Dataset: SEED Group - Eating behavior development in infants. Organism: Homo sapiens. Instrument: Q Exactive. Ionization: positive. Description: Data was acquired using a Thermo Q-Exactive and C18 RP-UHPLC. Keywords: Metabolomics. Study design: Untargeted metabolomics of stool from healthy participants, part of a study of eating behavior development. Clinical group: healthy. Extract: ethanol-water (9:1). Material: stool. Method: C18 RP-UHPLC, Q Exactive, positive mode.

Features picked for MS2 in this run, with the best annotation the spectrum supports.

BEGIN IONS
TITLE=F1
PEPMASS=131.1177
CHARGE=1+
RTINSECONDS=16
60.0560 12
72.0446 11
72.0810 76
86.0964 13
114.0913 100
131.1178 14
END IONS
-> Composition C6H15N2O+; not identified further. Class: Carboximidic acids and derivatives. Possibly formed in the source. Confidence 1.00.
Annotated peaks: 72.0446 C3H6NO+ loss of C3H9N; 72.0810 C4H10N+ loss of C2H5NO; 86.0964 C5H12N+ loss of CH3NO; 114.0913 C6H12NO+ loss of NH3; 131.1178 C6H15N2O+ precursor

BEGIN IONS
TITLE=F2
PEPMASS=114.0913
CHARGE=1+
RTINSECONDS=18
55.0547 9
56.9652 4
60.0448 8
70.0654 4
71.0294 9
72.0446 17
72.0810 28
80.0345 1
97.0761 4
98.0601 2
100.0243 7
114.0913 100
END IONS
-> Composition C6H12NO+; not identified further. Confidence 0.98.
Annotated peaks: 55.0547 C4H7+ loss of C2H5NO; 60.0448 C2H6NO+ loss of C4H6; 70.0654 C4H8N+ loss of C2H4O; 72.0446 C3H6NO+ loss of C3H6; 72.0810 C4H10N+ loss of C2H2O; 98.0601 C5H8NO+ loss of CH4; 114.0913 C6H12NO+ precursor

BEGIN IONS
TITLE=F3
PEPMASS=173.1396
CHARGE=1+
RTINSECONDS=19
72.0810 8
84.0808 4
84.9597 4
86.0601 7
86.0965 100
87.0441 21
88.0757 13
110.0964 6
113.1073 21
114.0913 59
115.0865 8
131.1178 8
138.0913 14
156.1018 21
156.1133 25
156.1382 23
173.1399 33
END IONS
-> C7H17N4O+; most likely C7H16N4O as [M+H]+. No structure assigned. Class: Carboxylic acids and derivatives. Confidence 0.97.
Candidates for C7H16N4O [M+H]+, with the chance of each: Acetylagmatine, CC(=O)NCCCCNC(=N)N, p=26%; other, p=74%
Annotated peaks: 72.0810 C4H10N+; 84.0808 C5H10N+ loss of C2H7N3O; 86.0601 C4H8NO+ loss of C3H9N3; 86.0965 C5H12N+ loss of C2H5N3O; 88.0757 C4H10NO+ loss of C3H7N3; 113.1073 C6H13N2+ loss of CH4N2O; 114.0913 C6H12NO+ loss of CH5N3; 115.0865 C5H11N2O+ loss of C2H6N2; 131.1178 C6H15N2O+ loss of CH2N2; 156.1133 C7H14N3O+ loss of NH3; 173.1399 C7H17N4O+ precursor

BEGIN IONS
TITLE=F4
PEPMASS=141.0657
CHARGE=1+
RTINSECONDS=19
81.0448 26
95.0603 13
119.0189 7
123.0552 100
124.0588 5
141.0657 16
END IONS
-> Composition C6H9N2O2+; not identified further. Class: Azoles. Possibly formed in the source. Confidence 1.00.
Annotated peaks: 81.0448 C4H5N2+ loss of C2H4O2; 95.0603 C5H7N2+ loss of CH2O2; 123.0552 C6H7N2O+ loss of H2O; 141.0657 C6H9N2O2+ precursor

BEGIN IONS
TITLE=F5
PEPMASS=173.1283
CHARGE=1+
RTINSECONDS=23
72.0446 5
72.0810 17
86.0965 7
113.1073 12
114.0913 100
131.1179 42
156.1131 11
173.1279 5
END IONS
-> Composition C8H17N2O2+; not identified further. Class: Carboxylic acids and derivatives. Confidence 1.00.
Annotated peaks: 72.0446 C3H6NO+; 72.0810 C4H10N+; 86.0965 C5H12N+ loss of C3H5NO2; 113.1073 C6H13N2+ loss of C2H4O2; 114.0913 C6H12NO+ loss of C2H5NO; 131.1179 C6H15N2O+ loss of C2H2O; 173.1279 C8H17N2O2+ precursor

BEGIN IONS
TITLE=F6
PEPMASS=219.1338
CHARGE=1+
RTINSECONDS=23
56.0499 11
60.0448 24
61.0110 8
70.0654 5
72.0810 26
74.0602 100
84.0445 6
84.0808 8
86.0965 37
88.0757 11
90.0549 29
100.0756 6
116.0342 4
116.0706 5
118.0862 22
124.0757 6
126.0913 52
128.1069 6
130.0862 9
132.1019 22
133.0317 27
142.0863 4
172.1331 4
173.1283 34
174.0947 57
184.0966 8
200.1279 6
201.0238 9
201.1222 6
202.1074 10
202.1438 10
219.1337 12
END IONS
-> C9H19N2O4+; most likely C9H18N2O4 as [M+H]+. No structure assigned. Class: Carboxylic acids and derivatives. Confidence 0.99.
Annotated peaks: 56.0499 C3H6N+; 60.0448 C2H6NO+; 70.0654 C4H8N+; 72.0810 C4H10N+; 74.0602 C3H8NO+; 84.0445 C4H6NO+; 84.0808 C5H10N+; 86.0965 C5H12N+; 88.0757 C4H10NO+; 90.0549 C3H8NO2+; 100.0756 C5H10NO+; 116.0342 C4H6NO3+; 116.0706 C5H10NO2+; 118.0862 C5H12NO2+; 124.0757 C7H10NO+ loss of C2H9NO3; 126.0913 C7H12NO+ loss of C2H7NO3; 128.1069 C7H14NO+ loss of C2H5NO3; 130.0862 C6H12NO2+ loss of C3H7NO2; 132.1019 C6H14NO2+ loss of C3H5NO2; 142.0863 C7H12NO2+ loss of C2H7NO2; 173.1283 C8H17N2O2+ loss of CH2O2; 184.0966 C9H14NO3+ loss of H2O + NH3; 202.1074 C9H16NO4+ loss of NH3; 219.1337 C9H19N2O4+ precursor

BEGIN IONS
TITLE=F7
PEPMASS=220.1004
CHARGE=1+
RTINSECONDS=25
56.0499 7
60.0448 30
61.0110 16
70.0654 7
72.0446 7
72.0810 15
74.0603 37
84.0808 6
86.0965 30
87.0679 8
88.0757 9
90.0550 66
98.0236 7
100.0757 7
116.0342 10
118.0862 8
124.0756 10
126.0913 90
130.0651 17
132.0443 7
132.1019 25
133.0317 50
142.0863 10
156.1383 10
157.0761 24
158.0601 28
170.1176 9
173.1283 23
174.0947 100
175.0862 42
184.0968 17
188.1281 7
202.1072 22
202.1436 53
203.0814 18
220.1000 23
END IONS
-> C9H18NO3S+; most likely C9H17NO3S as [M+H]+. No structure assigned. Class: Carboxylic acids and derivatives. Confidence 0.98.
Candidates for C9H17NO3S [M+H]+, with the chance of each: CSCCC(NC(C)C(C)=O)C(=O)O (in silico), p=10%; 2-(2-methylpropanoylamino)-4-methylsulfanylbutanoic acid, CSCCC(NC(=O)C(C)C)C(=O)O (in silico), p=3%; other, p=87%
Annotated peaks: 56.0499 C3H6N+; 60.0448 C2H6NO+; 61.0110 C2H5S+; 70.0654 C4H8N+; 72.0446 C3H6NO+; 72.0810 C4H10N+; 74.0603 C3H8NO+; 84.0808 C5H10N+; 86.0965 C5H12N+; 88.0757 C4H10NO+; 90.0550 C3H8NO2+; 98.0236 C4H4NO2+; 100.0757 C5H10NO+; 116.0342 C4H6NO3+; 118.0862 C5H12NO2+; 124.0756 C7H10NO+ loss of C2H8O2S; 126.0913 C7H12NO+ loss of C2H6O2S; 130.0651 C9H8N+ loss of H10O3S; 132.1019 C6H14NO2+ loss of C3H4OS; 133.0317 C5H9O2S+ loss of C4H9NO; 142.0863 C7H12NO2+ loss of C2H6OS; 156.1383 C9H18NO+ loss of O2S; 170.1176 C9H16NO2+ loss of H2OS; 174.0947 C8H16NOS+ loss of CH2O2; 184.0968 C9H14NO3+ loss of H4S; 188.1281 C9H18NO3+ loss of S; 220.1000 C9H18NO3S+ precursor

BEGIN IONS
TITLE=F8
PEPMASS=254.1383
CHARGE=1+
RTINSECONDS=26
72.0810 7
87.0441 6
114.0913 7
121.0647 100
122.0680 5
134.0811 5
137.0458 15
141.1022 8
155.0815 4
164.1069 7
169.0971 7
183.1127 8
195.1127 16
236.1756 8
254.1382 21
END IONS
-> Composition C13H20NO4+; not identified further. Confidence 0.93.
Annotated peaks: 72.0810 C4H10N+; 87.0441 C4H7O2+; 114.0913 C6H12NO+; 121.0647 C8H9O+; 134.0811 C5H12NO3+; 164.1069 C10H14NO+ loss of C3H6O3; 254.1382 C13H20NO4+ precursor

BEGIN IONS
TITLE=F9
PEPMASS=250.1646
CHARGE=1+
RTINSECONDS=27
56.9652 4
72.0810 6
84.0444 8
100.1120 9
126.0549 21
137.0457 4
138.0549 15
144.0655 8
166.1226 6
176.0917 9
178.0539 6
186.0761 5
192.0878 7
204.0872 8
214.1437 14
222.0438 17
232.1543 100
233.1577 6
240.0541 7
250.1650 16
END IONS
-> Composition C11H24NO5+; not identified further. Another ion of the same compound would help confirm this. Confidence 0.97.
Annotated peaks: 72.0810 C4H10N+; 84.0444 C4H6NO+; 100.1120 C6H14N+; 126.0549 C6H8NO2+; 166.1226 C10H16NO+ loss of CH8O4; 176.0917 C7H14NO4+ loss of C4H10O; 214.1437 C11H20NO3+ loss of 2 H2O; 232.1543 C11H22NO4+ loss of H2O; 250.1650 C11H24NO5+ precursor

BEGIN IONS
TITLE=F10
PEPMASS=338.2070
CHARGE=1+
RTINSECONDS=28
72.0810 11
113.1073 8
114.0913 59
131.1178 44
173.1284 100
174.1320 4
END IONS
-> C17H28N3O4+ fits the precursor and fragments; [M+H]+ of C17H27N3O4. Structure not assigned.
Annotated peaks: 72.0810 C4H10N+; 113.1073 C6H13N2+; 114.0913 C6H12NO+; 131.1178 C6H15N2O+; 173.1284 C8H17N2O2+

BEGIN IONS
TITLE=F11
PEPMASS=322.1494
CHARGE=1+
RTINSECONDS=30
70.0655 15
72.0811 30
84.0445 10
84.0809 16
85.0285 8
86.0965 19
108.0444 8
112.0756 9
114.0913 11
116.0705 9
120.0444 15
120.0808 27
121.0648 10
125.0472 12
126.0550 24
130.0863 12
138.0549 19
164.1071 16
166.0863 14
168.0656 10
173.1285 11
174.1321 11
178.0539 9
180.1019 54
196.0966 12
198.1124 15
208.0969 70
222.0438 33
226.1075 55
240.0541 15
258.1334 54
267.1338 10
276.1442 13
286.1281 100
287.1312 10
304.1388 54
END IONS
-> C13H24NO8+; most likely C13H23NO8 as [M+H]+. No structure assigned. Class: Carboxylic acids and derivatives. Confidence 0.98.
Annotated peaks: 70.0655 C4H8N+; 72.0811 C4H10N+; 84.0445 C4H6NO+; 84.0809 C5H10N+; 85.0285 C4H5O2+; 86.0965 C5H12N+; 108.0444 C6H6NO+; 112.0756 C6H10NO+; 114.0913 C6H12NO+; 116.0705 C5H10NO2+; 120.0444 C7H6NO+; 120.0808 C8H10N+; 121.0648 C8H9O+; 125.0472 C6H7NO2+•; 126.0550 C6H8NO2+; 130.0863 C6H12NO2+; 138.0549 C7H8NO2+; 164.1071 C10H14NO+; 166.0863 C9H12NO2+; 168.0656 C8H10NO3+; 180.1019 C10H14NO2+; 196.0966 C10H14NO3+; 198.1124 C10H16NO3+; 208.0969 C11H14NO3+; 226.1075 C11H16NO4+ loss of C2H8O4; 258.1334 C12H20NO5+ loss of CH2O2 + H2O; 276.1442 C12H22NO6+ loss of CH2O2; 286.1281 C13H20NO6+ loss of 2 H2O; 304.1388 C13H22NO7+ loss of H2O

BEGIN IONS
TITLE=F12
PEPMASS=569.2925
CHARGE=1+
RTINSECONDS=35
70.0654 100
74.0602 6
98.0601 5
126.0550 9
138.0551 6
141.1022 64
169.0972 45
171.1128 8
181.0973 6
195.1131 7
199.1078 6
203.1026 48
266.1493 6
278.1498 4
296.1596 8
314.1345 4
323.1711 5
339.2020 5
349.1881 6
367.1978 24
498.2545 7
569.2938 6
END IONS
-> C25H41N6O9+; most likely C25H40N6O9 as [M+H]+. No structure assigned. Class: Polypeptides. Confidence 0.99.
Candidates for C25H40N6O9 [M+H]+, with the chance of each: CC(N)C(=O)N1CCCC1C(=O)N1CCCC1C(=O)NC(C(=O)N1CCCC1C(=O)NC(CO)C(=O)O)C(C)O (in silico), p=17%; other, p=83%
Annotated peaks: 70.0654 C4H8N+; 74.0602 C3H8NO+; 98.0601 C5H8NO+; 126.0550 C6H8NO2+; 138.0551 C7H8NO2+; 141.1022 C7H13N2O+; 169.0972 C8H13N2O2+; 171.1128 C8H15N2O2+; 181.0973 C9H13N2O2+; 195.1131 C10H15N2O2+; 199.1078 C9H15N2O3+; 203.1026 C8H15N2O4+; 266.1493 C13H20N3O3+; 278.1498 C14H20N3O3+; 296.1596 C14H22N3O4+; 314.1345 C13H20N3O6+; 367.1978 C17H27N4O5+; 498.2545 C22H36N5O8+ loss of C3H5NO; 569.2938 C25H41N6O9+ precursor

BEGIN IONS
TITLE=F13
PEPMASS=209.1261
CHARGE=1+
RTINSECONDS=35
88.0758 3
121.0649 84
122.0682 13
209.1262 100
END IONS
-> Best structure, with high confidence: N-(5-acetamidopentyl)acetamide, CC(=O)NCCCCCNC(C)=O (C9H18N2O2, [M+Na]+). Class: Carboxylic acids and derivatives. Another ion of the same compound would help confirm this. Confidence 0.93.
Annotated peaks: 88.0758 C4H10NO+ (piece *CCNC(C)=O); 121.0649 C8H9O+ loss of CH9N2NaO; 209.1262 C9H18N2NaO2+ precursor

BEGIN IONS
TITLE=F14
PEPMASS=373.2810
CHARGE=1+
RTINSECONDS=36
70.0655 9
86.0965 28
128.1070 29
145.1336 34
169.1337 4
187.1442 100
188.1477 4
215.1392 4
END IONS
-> Composition C18H37N4O4+; not identified further. Class: Carboxylic acids and derivatives. Confidence 1.00.
Annotated peaks: 70.0655 C4H8N+; 86.0965 C5H12N+; 128.1070 C7H14NO+; 145.1336 C7H17N2O+; 169.1337 C9H17N2O+; 187.1442 C9H19N2O2+; 215.1392 C10H19N2O3+

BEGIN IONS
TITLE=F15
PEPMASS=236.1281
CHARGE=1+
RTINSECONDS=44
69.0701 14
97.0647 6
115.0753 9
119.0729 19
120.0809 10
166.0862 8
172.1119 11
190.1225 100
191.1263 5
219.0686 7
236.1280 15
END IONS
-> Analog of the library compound (CC(CO)NC(Cc1ccccc1)C(=O)O); mass difference +12.0000, +C. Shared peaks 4, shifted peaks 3. That gives C13H17NO3 ([M+H]+). The formula is firmer than the structure.
Annotated peaks: 115.0753 C6H11O2+; 120.0809 C8H10N+; 166.0862 C9H12NO2+ loss of C4H6O; 172.1119 C12H14N+ loss of CH2O2 + H2O; 190.1225 C12H16NO+ loss of CH2O2; 236.1280 C13H18NO3+ precursor

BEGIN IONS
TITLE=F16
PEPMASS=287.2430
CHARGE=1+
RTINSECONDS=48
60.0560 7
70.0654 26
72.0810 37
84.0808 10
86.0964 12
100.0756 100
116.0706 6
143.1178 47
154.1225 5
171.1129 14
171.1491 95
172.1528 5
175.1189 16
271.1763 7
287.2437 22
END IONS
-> C14H31N4O2+; most likely C14H30N4O2 as [M+H]+. No structure assigned. Confidence 0.94.
Candidates for C14H30N4O2 [M+H]+, with the chance of each: N1,N12-Diacetylspermine, CC(=O)NCCCNCCCCNCCCNC(C)=O, p=41%; CC(=O)N(CCCN)CCCCN(CCCN)C(C)=O, p=4%; other, p=55%
Annotated peaks: 70.0654 C4H8N+; 72.0810 C4H10N+; 84.0808 C5H10N+; 86.0964 C5H12N+; 100.0756 C5H10NO+; 116.0706 C5H10NO2+; 143.1178 C7H15N2O+; 154.1225 C9H16NO+; 171.1129 C8H15N2O2+; 171.1491 C9H19N2O+; 175.1189 C6H15N4O2+; 287.2437 C14H31N4O2+ precursor

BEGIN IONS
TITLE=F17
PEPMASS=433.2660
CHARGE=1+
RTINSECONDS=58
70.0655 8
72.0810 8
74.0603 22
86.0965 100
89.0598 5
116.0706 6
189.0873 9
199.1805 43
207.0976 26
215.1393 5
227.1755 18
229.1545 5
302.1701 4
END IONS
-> C19H37N4O7+; most likely C19H36N4O7 as [M+H]+. No structure assigned. Class: Polypeptides. Confidence 0.99.
Annotated peaks: 70.0655 C4H8N+; 72.0810 C4H10N+; 74.0603 C3H8NO+; 86.0965 C5H12N+; 89.0598 C4H9O2+; 116.0706 C5H10NO2+; 189.0873 C7H13N2O4+; 199.1805 C11H23N2O+; 207.0976 C7H15N2O5+; 215.1393 C10H19N2O3+; 227.1755 C12H23N2O2+; 229.1545 C11H21N2O3+; 302.1701 C13H24N3O5+

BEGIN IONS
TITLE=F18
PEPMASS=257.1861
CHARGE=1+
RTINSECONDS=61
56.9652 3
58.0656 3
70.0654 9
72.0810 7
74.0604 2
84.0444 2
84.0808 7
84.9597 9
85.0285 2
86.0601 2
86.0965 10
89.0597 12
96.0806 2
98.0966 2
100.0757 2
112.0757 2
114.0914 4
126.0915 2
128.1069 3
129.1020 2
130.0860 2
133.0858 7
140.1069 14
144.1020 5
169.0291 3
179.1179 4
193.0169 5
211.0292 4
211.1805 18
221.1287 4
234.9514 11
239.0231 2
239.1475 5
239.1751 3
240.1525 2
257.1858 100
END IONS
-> Composition C13H25N2O3+; not identified further. Another ion of the same compound would help confirm this. Confidence 0.96.
Annotated peaks: 58.0656 C3H8N+; 70.0654 C4H8N+; 72.0810 C4H10N+; 74.0604 C3H8NO+; 84.0444 C4H6NO+; 84.0808 C5H10N+; 85.0285 C4H5O2+; 86.0601 C4H8NO+; 86.0965 C5H12N+; 96.0806 C6H10N+; 98.0966 C6H12N+; 100.0757 C5H10NO+; 112.0757 C6H10NO+; 114.0914 C6H12NO+; 126.0915 C7H12NO+; 128.1069 C7H14NO+; 129.1020 C6H13N2O+; 130.0860 C6H12NO2+; 140.1069 C8H14NO+; 144.1020 C7H14NO2+; 179.1179 C10H15N2O+ loss of C3H10O2; 211.1805 C12H23N2O+ loss of CH2O2; 239.1751 C13H23N2O2+ loss of H2O; 257.1858 C13H25N2O3+ precursor
